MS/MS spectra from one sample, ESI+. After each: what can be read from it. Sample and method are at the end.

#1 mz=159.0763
strong (>30%): 70.0653 [C4H8N+ loss of C2H3NO3] 113.0708 [C5H9N2O+ loss of CH2O2]
medium (5-30%): 60.0812 [C3H10N+ loss of C3HNO3] 101.0596 [C5H9O2+ loss of CH2N2O] 114.0548 [C5H8NO2+ loss of CH3NO] 115.0864 [C5H11N2O+ loss of CO2] 159.0763 [C6H11N2O3+ precursor]
weak (<5%): 86.0600 98.9752 116.0703 [C5H10NO2+ loss of HNCO] 116.9857
Annotation: Ion formula C6H11N2O3+; adduct and structure open. Likely class: Carboxylic acids and derivatives. Confidence 1.00. tR 18 s.

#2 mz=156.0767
strong (>30%): 110.0712 [C5H8N3+ loss of CH2O2]
medium (5-30%): 95.0603 [C5H7N2+ loss of CH3NO2] 132.9583 137.0708 156.0768 [C6H10N3O2+ precursor]
weak (<5%): 72.9374 83.0604 84.0445 97.0284 111.0744 113.9637 138.0551 150.9683
Annotation: Ion formula C6H10N3O2+; adduct and structure open. Possibly formed in the source. Confidence 1.00. tR 20 s.

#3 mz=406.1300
strong (>30%): 406.1315 [C14H25NNaO11+ precursor]
medium (5-30%): 84.0810 [C5H10N+] 129.1018 226.0692 244.0789 [C8H15NNaO6+]
weak (<5%): 53.9342 84.0444 [C4H6NO+] 102.0549 [C4H8NO2+] 110.0712 130.0859 [C6H12NO2+] 136.0764 [C8H10NO+] 146.9685 175.1188 203.0531 [C6H12NaO6+] 219.9860
Annotation: Glycan Lacto-N-biose, CC(=O)NC1C(O)OC(CO)C(O)C1OC1OC(CO)C(O)C(O)C1O or a close isomer (C14H25NO11, [M+Na]+). Likely class: Organooxygen compounds. Confidence 0.92. tR 20 s.
Ranked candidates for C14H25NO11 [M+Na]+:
  0.18 GlcNAcbeta1-3Galbeta, CC(=O)NC1C(OC2C(O)C(O)OC(CO)C2O)OC(CO)C(O)C1O
  0.06 beta-GalNAc-(1->4)-Gal, CC(=O)NC1C(OC2C(CO)OC(O)C(O)C2O)OC(CO)C(O)C1O
  0.04 Glycan Lacto-N-biose, CC(=O)NC1C(O)OC(CO)C(O)C1OC1OC(CO)C(O)C(O)C1O
  0.03 1D-myo-inositol 2-acetamido-2-deoxy-glucopyranoside, CC(=O)NC1C(OC2C(O)C(O)C(O)C(O)C2O)OC(CO)C(O)C1O
  0.03 CC(=O)NC1C(CO)OC(O)C(O)C1OC1OC(CO)C(O)C(O)C1O
  0.66 none of these

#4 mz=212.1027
strong (>30%): 109.0760 [C6H9N2+] 110.0714 124.0869 [C6H10N3+ loss of C3H4O3] 170.0925 [C7H12N3O2+ loss of C2H2O] 212.1046 [C9H14N3O3+ precursor]
medium (5-30%): 70.0653 83.0604 [C4H7N2+] 84.0809 87.0442 [C4H7O2+] 96.0680 125.0709 [C6H9N2O+ loss of C3H5NO2] 126.0546 [C6H8NO2+ loss of C3H6N2O] 126.1026 [C6H12N3+ loss of C3H2O3] 153.0654 [C7H9N2O2+ loss of C2H5NO] 156.0769 166.0850 166.0974 [C8H12N3O+ loss of CH2O2] 168.1132 [C8H14N3O+ loss of CO2] 194.0922 [C9H12N3O2+ loss of H2O]
weak (<5%): 86.0964 110.0789 116.0704 152.0711 [C8H10NO2+ loss of CH4N2O] 194.0779
Annotation: Tentative: N-Acetyl-3-methylhistidine (C9H13N3O3, [M+H]+), CC(=O)NC(Cc1cncn1C)C(=O)O, or a close isomer. Compound class: Organic acids and derivatives > Carboxylic acids and derivatives. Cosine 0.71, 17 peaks. tR 20 s.

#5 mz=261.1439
strong (>30%): 84.0808 [C5H10N+] 86.0964 [C5H12N+] 129.1021 [C6H13N2O+]
medium (5-30%): 84.0445 [C4H6NO+] 85.0841 130.0500 [C5H8NO3+] 130.0861 [C6H12NO2+] 147.1126 [C6H15N2O2+] 148.0602 [C5H10NO4+] 243.1690
weak (<5%): 85.0284 [C4H5O2+] 102.0546 [C4H8NO2+] 136.0759 [C8H10NO+] 150.0577
Annotation: Formula C11H20N2O5, ion [M+H]+. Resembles Leu-Glu (OC(=O)CCC(NC(=O)C(N)CC(C)C)C(=O)O) but not peak for peak; possibly an isomer. (Organic acids and derivatives / Carboxylic acids and derivatives). tR 24 s.

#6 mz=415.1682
strong (>30%): 129.1022 [C6H13N2O+] 228.0840 [C8H15NNaO5+] 415.1688 [C16H28N2NaO9+ precursor]
medium (5-30%): 70.0656 [C4H8N+] 84.0812 [C5H10N+] 210.0740 [C8H13NNaO4+] 244.1651 397.1607
weak (<5%): 78.0485 86.0966 [C5H12N+]
Annotation: C16H28N2NaO9+; most likely C16H28N2O9 as [M+Na]+. No structure assigned. Likely class: Organooxygen compounds. Confidence 0.95. tR 24 s.
Ranked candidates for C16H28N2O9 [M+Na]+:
  0.08 alpha-FucpNAc-(1->3)-FucpNAc, CC(=O)NC1C(OC2C(O)C(C)OC(O)C2NC(C)=O)OC(C)C(O)C1O
  0.07 CC(=O)NC1COC(CO)C(OC2OC(CO)CC(O)C2NC(C)=O)C1O
  0.05 CC(=O)NC1C(C)OC(OC2C(O)C(O)OC(C)C2NC(C)=O)C(O)C1O
  0.04 CC(=O)NC1C(O)C(C)OC(OC2C(O)C(C)OC(O)C2NC(C)=O)C1O (in silico)
  0.76 none of these

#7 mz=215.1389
strong (>30%): 70.0654 [C4H8N+] 72.0810 [C4H10N+] 86.0964 [C5H12N+] 116.0705 [C5H10NO2+ loss of C5H9NO] 215.1386 [C10H19N2O3+ precursor]
medium (5-30%): 74.0603 [C3H8NO+] 84.0808 [C5H10N+] 84.9597 127.0867 [C6H11N2O+ loss of C4H8O2] 128.1068 [C7H14NO+ loss of C3H5NO2] 136.0758 [C8H10NO+ loss of C2H9NO2] 142.1224 [C8H16NO+ loss of C2H3NO2] 152.0702 [C8H10NO2+ loss of C2H9NO] 189.0415
weak (<5%): 60.9775 100.0762 [C5H10NO+] 120.0817 146.8634 176.9380 199.1820
Annotation: C10H19N2O3+; most likely C10H18N2O3 as [M+H]+. No structure assigned. Confidence 0.91. tR 25 s.

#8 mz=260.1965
strong (>30%): 84.0808 [C5H10N+] 86.0964 [C5H12N+] 129.1022 [C6H13N2O+] 130.0862 [C6H12NO2+] 147.1127 [C6H15N2O2+] 260.1966 [C12H26N3O3+ precursor]
medium (5-30%): 101.1073 [C5H13N2+] 147.0762 [C5H11N2O3+] 148.0604 243.1689 [C12H23N2O3+ loss of NH3]
weak (<5%): 70.0653 130.0494 [C5H8NO3+]
Annotation: H-Lys-Leu-OH, CC(C)CC(NC(=O)C(N)CCCCN)C(=O)O or a close isomer (C12H25N3O3, [M+H]+). Likely class: Carboxylic acids and derivatives. Confidence 0.92. tR 26 s.
Ranked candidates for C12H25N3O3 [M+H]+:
  0.45 H-Lys-Leu-OH, CC(C)CC(NC(=O)C(N)CCCCN)C(=O)O
  0.04 Lysyl-Isoleucine, CCC(C)C(NC(=O)C(N)CCCCN)C(=O)O
  0.51 none of these

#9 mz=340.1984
strong (>30%): 110.0712 [C5H8N3+] 181.1089 [C8H13N4O+] 192.0764 [C9H10N3O2+] 209.1030 [C9H13N4O2+]
medium (5-30%): 70.0652 [C4H8N+] 84.0807 [C5H10N+] 136.0871 [C7H10N3+] 156.0771 [C6H10N3O2+] 164.0819 [C8H10N3O+] 166.0614 [C7H8N3O2+] 223.1550 [C11H19N4O+] 227.1135 [C9H15N4O3+] 251.1495 [C12H19N4O2+ loss of C3H7NO2] 269.1605 [C12H21N4O3+ loss of C3H5NO] 340.1974 [C15H26N5O4+ precursor]
weak (<5%): 86.0967 112.0220 138.0659 [C6H8N3O+] 195.0867 [C8H11N4O2+] 332.0107
Annotation: C15H26N5O4+; most likely C15H25N5O4 as [M+H]+. No structure assigned. Likely class: Polypeptides. Confidence 0.98. tR 26 s.
Ranked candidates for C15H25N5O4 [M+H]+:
  0.14 CCC(C)C(NC(=O)C(Cc1cnc[nH]1)NC(=O)C(C)N)C(=O)O
  0.13 CC(C)CC(NC(=O)C(Cc1cnc[nH]1)NC(=O)C(C)N)C(=O)O
  0.73 none of these

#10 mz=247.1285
strong (>30%): 72.0810 [C4H10N+] 84.0445 [C4H6NO+] 118.0861 [C5H12NO2+]
medium (5-30%): 70.0653 [C4H8N+] 84.0808 [C5H10N+] 86.0963 [C5H12N+] 129.1018 [C6H13N2O+] 130.0500 [C5H8NO3+] 130.0862 [C6H12NO2+] 136.0754 [C8H10NO+] 147.1129 [C6H15N2O2+] 184.0969 [C9H14NO3+ loss of CH5NO2] 200.1281 230.1028 [C10H16NO5+ loss of NH3]
weak (<5%): 100.0755 110.0716 131.0578 148.0603 182.1177 228.1240 247.1289 [C10H19N2O5+ precursor]
Annotation: C10H19N2O5+; most likely C10H18N2O5 as [M+H]+. No structure assigned. Likely class: Carboxylic acids and derivatives. Confidence 0.98. tR 27 s.
Ranked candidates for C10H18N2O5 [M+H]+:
  0.49 gamma-glutamylvaline, CC(C)C(NC(=O)CCC(N)C(=O)O)C(=O)O
  0.09 2-amino-5-[[(1S)-1-carboxybutyl]amino]-5-oxopentanoic acid, CCCC(NC(=O)CCC(N)C(=O)O)C(=O)O
  0.05 H-glu-val-oh, CC(C)C(NC(=O)C(N)CCC(=O)O)C(=O)O
  0.37 none of these

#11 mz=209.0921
strong (>30%): 94.0651 [C6H8N+ from *c1ccccc1N] 146.0597 [C9H8NO+ loss of CH5NO2] 192.0647 [C10H10NO3+ loss of NH3]
medium (5-30%): 74.0240 [C2H4NO2+] 99.0077 [C4H3O3+] 110.0601 110.0715 118.0652 [C8H8N+ loss of C2H5NO3] 120.0442 [C7H6NO+ from *C(=O)c1ccccc1N] 136.0758 [C8H10NO+ from *CC(=O)c1ccccc1N] 150.0548 [C8H8NO2+ loss of C2H5NO] 163.0864 [C9H11N2O+ loss of CH2O2] 164.0700 [C9H10NO2+ loss of CH3NO] 174.0553 [C10H8NO2+ loss of H2O + NH3]
weak (<5%): 55.0547 84.0808 101.0598 104.0495 [C7H6N+] 136.0853 182.0671
Annotation: Level 2: Kynurenine | C10H12N2O3 | [M+H]+ | Nc1ccccc1C(=O)CC(N)C(=O)O. Class: Organic oxygen compounds > Organooxygen compounds. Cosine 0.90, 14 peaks. tR 29 s.

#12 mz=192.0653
strong (>30%): 146.0599 [C9H8NO+ loss of CH2O2] 174.0548 [C10H8NO2+ loss of H2O]
medium (5-30%): 94.0650 [C6H8N+ loss of C4H2O3] 99.0076 [C4H3O3+ loss of C6H7N] 104.0494 [C7H6N+ loss of C3H4O3] 132.0443 [C8H6NO+ loss of C2H4O2] 150.0548 [C8H8NO2+ loss of C2H2O] 164.0705 [C9H10NO2+ loss of CO] 192.0650 [C10H10NO3+ precursor]
weak (<5%): 136.0755 [C8H10NO+ loss of C2O2] 147.0635
Annotation: Ion formula C10H10NO3+; adduct and structure open. Confidence 1.00. tR 30 s.

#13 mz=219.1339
strong (>30%): 60.0448 [C2H6NO+] 86.0964 [C5H12N+] 90.0549 [C3H8NO2+] 132.1017 [C6H14NO2+ loss of C3H5NO2] 173.1281 [C8H17N2O2+ loss of CH2O2] 202.1070 [C9H16NO4+ loss of NH3]
medium (5-30%): 72.0447 [C3H6NO+] 84.0808 [C5H10N+] 98.0237 [C4H4NO2+] 103.0753 [C5H11O2+] 116.0340 [C4H6NO3+] 120.0807 [C8H10N+ loss of CH9NO4] 124.0755 [C7H10NO+ loss of C2H9NO3] 142.0865 [C7H12NO2+ loss of C2H7NO2] 184.0968 [C9H14NO3+ loss of H2O + NH3]
weak (<5%): 69.0701 85.0650 95.0495 130.0861 [C6H12NO2+ loss of C3H7NO2] 219.1342 [C9H19N2O4+ precursor]
Annotation: C9H19N2O4+; most likely C9H18N2O4 as [M+H]+. No structure assigned. Likely class: Carboxylic acids and derivatives. Confidence 0.94. tR 31 s.
Ranked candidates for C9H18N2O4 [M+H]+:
  0.47 Pantothenamide, CC(C)(CO)C(O)C(=O)NCCC(N)=O
  0.04 CC(C)(CN)C(O)C(=O)NCCC(=O)O
  0.49 none of these

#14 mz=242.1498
strong (>30%): 83.0604 [C4H7N2+] 84.0444 [C4H6NO+] 86.0964 [C5H12N+] 132.1021 [C6H14NO2+] 242.1497 [C11H20N3O3+ precursor]
medium (5-30%): 129.0660 [C5H9N2O2+] 129.1020 [C6H13N2O+] 196.1440 [C10H18N3O+ loss of CH2O2] 197.1281 [C10H17N2O2+ loss of CH3NO]
weak (<5%): 75.0268 84.0809 [C5H10N+] 109.0637 112.0368 116.0611 116.9748 153.0533 213.8247
Annotation: Ion formula C11H20N3O3+; adduct and structure open. Likely class: Carboxylic acids and derivatives. Confidence 0.99. tR 37 s.
Ranked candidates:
  0.08 Gln-Leu, CC(C)CC(NC(=O)C(N)CCC(N)=O)C(=O)O as [M+H-H2O]+
  0.06 CC(C)CC1NC(=O)C(CCC(N)=O)NC1=O as [M+H]+
  0.03 Gln-Ile, CCC(C)C(NC(=O)C(N)CCC(N)=O)C(=O)O as [M+H-H2O]+
  0.83 none of these

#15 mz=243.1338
strong (>30%): 84.0444 [C4H6NO+] 86.0964 [C5H12N+] 132.1017 [C6H14NO2+] 197.1282 [C10H17N2O2+ loss of CH2O2]
medium (5-30%): 70.0654 [C4H8N+] 83.0604 129.0658 [C5H9N2O2+] 141.0656 243.1330 [C11H19N2O4+ precursor]
Annotation: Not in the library, but it fragments like Pyroglutamylvaline (CC(C)C(NC(=O)C1CCC(=O)N1)C(=O)O) offset by +14.0157 = +CH2. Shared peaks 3, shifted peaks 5. Likely C11H18N2O4, observed as [M+H]+. Most simply one more CH2 (methylated form or homolog), position undetermined. Treat the relationship as a lead only. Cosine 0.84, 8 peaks. tR 38 s.

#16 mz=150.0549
strong (>30%): 150.0548 [C8H8NO2+ precursor]
medium (5-30%): 122.0598 [C7H8NO+ loss of CO]
weak (<5%): 56.0498 72.9373 79.0543 [C6H7+ loss of C2HNO2] 90.9032 95.0490 [C6H7O+ loss of C2HNO] 103.0543 104.0495 [C7H6N+ loss of CH2O2] 107.0485 113.9632 121.0278 [C7H5O2+ loss of CH3N] 121.0524 122.0186 131.9288 131.9749 133.0283 [C8H5O2+ loss of NH3]
Annotation: Ion formula C8H8NO2+; adduct and structure open. Confidence 1.00. tR 38 s.

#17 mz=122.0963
strong (>30%): 105.0698 [C8H9+ loss of NH3] 122.0963 [C8H12N+ precursor]
medium (5-30%): 97.0075
weak (<5%): 62.9294 78.9972 79.0542 95.0492 99.0029 100.0243 104.0086 104.0579 106.0730 107.0728 116.9661
Annotation: Ion formula C8H12N+; adduct and structure open. Confidence 1.00. tR 40 s.

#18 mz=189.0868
strong (>30%): 98.0600 [C5H8NO+ loss of C2H5NO3] 116.0704 [C5H10NO2+ loss of C2H3NO2]
medium (5-30%): 60.0448 [C2H6NO+] 72.0810 [C4H10N+] 74.0602 [C3H8NO+] 86.0964 [C5H12N+] 132.1019 143.0817 [C6H11N2O2+ loss of CH2O2] 143.1178
weak (<5%): 126.0555 133.9127 162.0539
Annotation: Ion formula C7H13N2O4+; adduct and structure open. Confidence 0.99. tR 43 s.

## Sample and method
Species: Rattus
Mass spectrometer: Q Exactive
Study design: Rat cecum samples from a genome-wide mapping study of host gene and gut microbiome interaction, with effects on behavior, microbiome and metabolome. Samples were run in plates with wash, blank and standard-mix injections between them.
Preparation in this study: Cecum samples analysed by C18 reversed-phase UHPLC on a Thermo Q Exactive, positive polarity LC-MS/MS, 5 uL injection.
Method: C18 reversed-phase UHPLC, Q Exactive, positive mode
Material: cecum
Study: SEED - Rat Cecum
